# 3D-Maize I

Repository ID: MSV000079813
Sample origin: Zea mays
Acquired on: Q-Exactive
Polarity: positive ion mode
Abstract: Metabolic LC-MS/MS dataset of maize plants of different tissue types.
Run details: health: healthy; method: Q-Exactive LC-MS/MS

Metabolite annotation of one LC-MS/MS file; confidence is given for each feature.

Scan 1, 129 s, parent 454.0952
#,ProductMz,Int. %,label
1,152.073,7,
2,169.047,27,C6H10NaO4+
3,177.055,12,C10H9O3+
4,185.044,3,
5,190.050,3,
6,191.056,24,C7H11O6+
7,213.037,100,C7H10NaO6+
8,214.044,12,
9,231.048,28,C7H12NaO7+
10,246.042,9,
11,259.042,32,C8H12NaO8+
12,290.071,8,
13,344.046,3,
14,437.100,7,
15,454.096,29,precursor
Annotation: Ion C17H21NNaO12+, likely [M+Na]+ of C17H21NO12; structure open. Another ion of the same compound would help confirm this.

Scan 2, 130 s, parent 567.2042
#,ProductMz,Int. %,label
1,166.050,100,C8H8NO3+
2,167.053,10,
3,194.045,29,C9H8NO4+
4,195.050,4,
5,226.071,13,C10H12NO5+
Annotation: Ion C22H35N2O15+, likely [M+NH4]+ of C22H31NO15; structure open. Likely class: Benzoxazines.
Possible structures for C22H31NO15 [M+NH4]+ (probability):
- COc1ccc2c(c1)OC(OC1OC(CO)C(O)C(OC3OC(CO)C(O)C(O)C3O)C1O)C(=O)N2OC (in silico) (7%)
- COc1ccc2c(c1)OC(OC1OC(COC3OC(CO)C(O)C(O)C3O)C(O)C(O)C1O)C(=O)N2OC (in silico) (5%)
- COc1ccc2c(c1)OC(OC1OC(CO)C(OC3OC(CO)C(O)C(O)C3O)C(O)C1O)C(=O)N2OC (in silico) (4%)
- other (84%)

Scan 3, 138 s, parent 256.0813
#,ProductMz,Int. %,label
1,110.037,5,
2,123.044,4,C7H7O2+
3,125.060,7,C7H9O2+
4,136.039,4,
5,137.047,29,C7H7NO2+•
6,152.071,4,
7,153.054,18,C8H9O3+
8,164.034,4,C8H6NO3+ (loss of C3H8O3)
9,166.014,5,C7H4NO4+ (loss of C4H10O2)
10,168.066,4,C8H10NO3+ (loss of C3H4O3)
11,181.037,35,C8H7NO4+•
12,182.040,3,
13,196.060,100,C9H10NO4+ (loss of C2H4O2)
14,197.064,12,
15,225.063,5,
Annotation: Ion C11H14NO6+, likely [M+H]+ of C11H13NO6; structure open.

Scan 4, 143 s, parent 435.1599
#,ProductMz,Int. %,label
1,137.047,7,
2,153.055,9,C8H9O3+
3,166.050,6,C8H8NO3+
4,167.053,4,
5,181.037,16,C8H7NO4+•
6,196.060,100,C9H10NO4+
7,197.064,12,
8,224.055,21,C10H10NO5+
9,225.062,10,C7H13O8+
10,256.081,4,C11H14NO6+
Annotation: Ion C17H27N2O11+, likely [M+NH4]+ of C17H23NO11; structure open.
Possible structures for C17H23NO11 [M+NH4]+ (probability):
- HDM2BOA-glucoside, COc1ccc2c(c1OC)OC(OC1OC(CO)C(O)C(O)C1O)C(=O)N2OC (48%)
- other (52%)

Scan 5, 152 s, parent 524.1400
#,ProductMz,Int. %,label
1,81.034,4,
2,97.029,3,
3,109.029,3,
4,125.060,4,C7H9O2+
5,151.039,100,C8H7O3+
6,152.042,10,
7,169.049,17,C8H9O4+
8,295.081,10,C14H15O7+
9,313.091,4,C14H17O8+
Annotation: The ion is C23H26NO13+.

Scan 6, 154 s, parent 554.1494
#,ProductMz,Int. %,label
1,81.035,6,
2,85.029,4,C4H5O2+
3,97.030,5,
4,109.029,5,C6H5O2+
5,125.061,4,
6,127.041,4,
7,151.039,100,C8H7O3+
8,152.042,11,
9,169.050,19,C8H9O4+
10,181.049,51,C9H9O4+
11,182.053,6,
12,199.063,3,
13,224.055,6,C10H10NO5+
14,229.155,5,
15,233.081,12,C13H13O4+
16,295.081,9,C14H15O7+
17,313.097,5,
18,325.091,4,
19,326.209,6,
Annotation: The ion is C24H28NO14+.

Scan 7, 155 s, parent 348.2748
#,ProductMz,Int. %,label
1,79.056,4,
2,81.035,4,
3,81.071,13,C6H9+
4,85.066,4,
5,91.056,4,
6,93.070,7,C7H9+
7,95.086,10,C7H11+
8,105.071,4,
9,107.086,6,C8H11+
10,109.030,8,
11,109.102,6,C8H13+
12,119.087,4,
13,121.101,7,C9H13+
14,123.117,6,C9H15+
15,131.087,4,
16,133.103,6,
17,135.119,6,
18,150.055,7,
19,177.057,5,
20,178.050,17,
21,276.233,10,C18H30NO+ (loss of H8O4)
22,294.242,13,C18H32NO2+ (loss of 3 H2O)
23,302.107,10,
24,312.253,20,C18H34NO3+ (loss of 2 H2O)
25,313.262,4,
26,330.264,51,C18H36NO4+ (loss of H2O)
27,331.268,14,
28,348.274,100,precursor
Annotation: Ion C18H38NO5+, likely [M+H]+ of C18H37NO5; structure open.

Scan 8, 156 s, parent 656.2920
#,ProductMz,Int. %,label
1,85.029,8,C4H5O2+
2,93.071,3,
3,97.030,4,
4,121.065,8,C8H9O+
5,127.041,4,
6,145.051,4,
7,149.060,38,C9H9O2+
8,150.065,3,
9,177.055,10,C10H9O3+
10,178.064,3,
11,181.086,50,C10H13O3+
12,182.092,6,
13,191.073,3,
14,193.086,8,C11H13O3+
15,207.065,8,C11H11O4+
16,209.053,4,
17,209.081,100,C11H13O4+
18,210.084,13,
19,371.134,5,C17H23O9+
Annotation: Ion C31H46NO14+, likely [M+NH4]+ of C31H42O14; structure open.

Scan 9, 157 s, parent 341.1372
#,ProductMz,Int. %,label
1,129.072,5,
2,133.066,6,
3,137.060,100,C8H9O2+
4,138.065,9,
5,147.046,3,
6,161.060,17,C10H9O2+
7,167.072,5,
8,175.075,27,C11H11O2+
9,181.052,20,
10,187.075,20,C12H11O2+
11,191.088,4,
12,199.075,7,C13H11O2+
13,219.081,13,C16H11O+
14,231.084,4,
15,247.075,7,C17H11O2+ (loss of C3H10O3)
16,251.106,24,C17H15O2+ (loss of C3H6O3)
17,252.109,8,
18,263.111,5,
19,265.090,6,
20,279.101,17,C18H15O3+ (loss of C2H6O2)
21,280.106,7,
22,281.121,6,
23,291.106,7,
24,292.112,5,
25,309.117,4,
26,311.128,15,C19H19O4+ (loss of CH2O)
27,312.136,4,
28,323.134,4,
Annotation: The ion is C20H21O5+.

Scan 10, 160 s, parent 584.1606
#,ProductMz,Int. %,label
1,140.049,4,
2,151.039,14,C8H7O3+
3,155.070,5,C8H11O3+
4,161.060,6,C10H9O2+
5,166.050,7,C8H8NO3+
6,181.027,3,
7,181.050,100,C9H9O4+
8,182.053,11,
9,193.086,7,C11H13O3+
10,199.060,9,C9H11O5+
11,325.091,6,C15H17O8+
Annotation: The ion is C25H30NO15+.

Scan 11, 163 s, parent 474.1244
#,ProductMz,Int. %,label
1,85.029,6,C4H5O2+
2,95.050,5,C6H7O+
3,97.029,4,
4,109.029,6,C6H5O2+
5,110.060,3,
6,120.045,3,
7,122.060,3,
8,123.044,4,C7H7O2+
9,127.039,8,C6H7O3+
10,138.055,3,
11,149.047,5,
12,165.042,4,
13,166.050,100,C8H8NO3+
14,167.053,10,
15,194.045,15,C9H8NO4+
16,195.051,3,
17,208.060,11,C10H10NO4+
Annotation: The ion is C19H24NO13+.

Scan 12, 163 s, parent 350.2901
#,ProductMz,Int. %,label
1,79.055,2,C6H7+
2,81.071,6,C6H9+
3,93.070,3,C7H9+
4,95.086,7,C7H11+
5,107.086,2,C8H11+
6,109.029,2,
7,109.101,5,C8H13+
8,119.086,2,C9H11+
9,121.102,3,C9H13+
10,123.117,3,C9H15+
11,133.101,2,C10H13+
12,135.117,4,C10H15+
13,149.132,2,
14,150.055,2,
15,177.055,2,
16,178.050,5,
17,248.237,2,
18,260.237,5,C18H30N+ (loss of H10O5)
19,266.248,4,C17H32NO+ (loss of CH8O4)
20,278.248,18,C18H32NO+ (loss of H8O4)
21,279.253,4,
22,296.258,23,C18H34NO2+ (loss of 3 H2O)
23,297.262,6,
24,314.269,22,C18H36NO3+ (loss of 2 H2O)
25,315.272,5,
26,332.279,43,C18H38NO4+ (loss of H2O)
27,333.283,11,
28,350.290,100,precursor
Annotation: Ion C18H40NO5+, likely [M+H]+ of C18H39NO5; structure open.
